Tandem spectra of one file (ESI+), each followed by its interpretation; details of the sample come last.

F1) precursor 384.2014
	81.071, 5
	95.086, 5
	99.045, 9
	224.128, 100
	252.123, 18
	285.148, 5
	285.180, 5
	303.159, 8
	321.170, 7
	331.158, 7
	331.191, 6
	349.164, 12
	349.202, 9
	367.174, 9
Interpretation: Composition C19H30NO7+; not identified further. (p = 1.00). Retention 429 s.
Fragment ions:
  321.170 C18H25O5+ (loss of CH5NO2)
  303.159 C18H23O4+ (loss of CH7NO3)
  285.148 C18H21O3+ (loss of CH9NO4)
  252.123 C13H18NO4+ (loss of C6H12O3)
  224.128 C12H18NO3+ (loss of C7H12O4)
  99.045 C5H7O2+
  95.086 C7H11+
  81.071 C6H9+

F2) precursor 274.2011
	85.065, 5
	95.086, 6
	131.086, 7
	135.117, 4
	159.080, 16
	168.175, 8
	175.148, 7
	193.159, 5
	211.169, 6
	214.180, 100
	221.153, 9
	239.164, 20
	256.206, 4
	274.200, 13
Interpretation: Composition C14H28NO4+; not identified further. (p = 0.94). Retention 430 s.
Fragment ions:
  274.200 precursor
  239.164 C14H23O3+ (loss of H2O + NH3)
  221.153 C14H21O2+ (loss of 2 H2O + NH3)
  214.180 C12H24NO2+ (loss of C2H4O2)
  211.169 C13H23O2+ (loss of CH5NO2)
  193.159 C13H21O+ (loss of CH7NO3)
  175.148 C13H19+ (loss of CH9NO4)
  168.175 C11H22N+ (loss of C3H6O4)
  135.117 C10H15+ (loss of C4H13NO4)
  131.086 C10H11+ (loss of C4H17NO4)
  95.086 C7H11+ (loss of C7H17NO4)
  85.065 C5H9O+ (loss of C9H19NO3)

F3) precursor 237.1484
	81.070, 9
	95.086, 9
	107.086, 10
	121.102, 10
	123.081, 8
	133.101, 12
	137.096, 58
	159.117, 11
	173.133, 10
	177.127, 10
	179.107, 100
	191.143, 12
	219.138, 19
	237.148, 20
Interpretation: Likely formula C14H20O3 ([M+H]+, ion C14H21O3+). (p = 0.86). Retention 433 s.
Fragment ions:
  237.148 precursor
  219.138 C14H19O2+ (loss of H2O)
  191.143 C13H19O+ (loss of CH2O2)
  179.107 C11H15O2+ (loss of C3H6O)
  177.127 C12H17O+ (loss of C2H4O2)
  173.133 C13H17+ (loss of CH2O2 + H2O)
  159.117 C12H15+ (loss of C2H6O3)
  137.096 C9H13O+ (loss of C5H8O2)
  133.101 C10H13+ (loss of C4H8O3)
  123.081 C8H11O+ (loss of C6H10O2)
  121.102 C9H13+ (loss of C5H8O3)
  107.086 C8H11+ (loss of C6H10O3)
  95.086 C7H11+ (loss of C7H10O3)
  81.070 C6H9+ (loss of C8H12O3)
Structure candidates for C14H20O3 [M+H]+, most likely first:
  CC(=O)C=C(C)C12OOC(C=C1C)CC2(C)C, p=0.39
  CC(=O)C=C(C)C12OC1(C)C1OC1CC2(C)C, p=0.07
  CC(=O)C=CC12OC1(C)C1(CCC2(C)C)CO1, p=0.05
  other, p=0.49

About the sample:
Source given for the study: environmental samples
Instrument: Q Exactive
Material: seawater dissolved organic matter
Setting: nearshore
Extract: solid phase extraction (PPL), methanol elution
Depth (m): 10
Method: C18 reverse phase, Q Exactive
Dataset: DOM samples from Aruba 2019
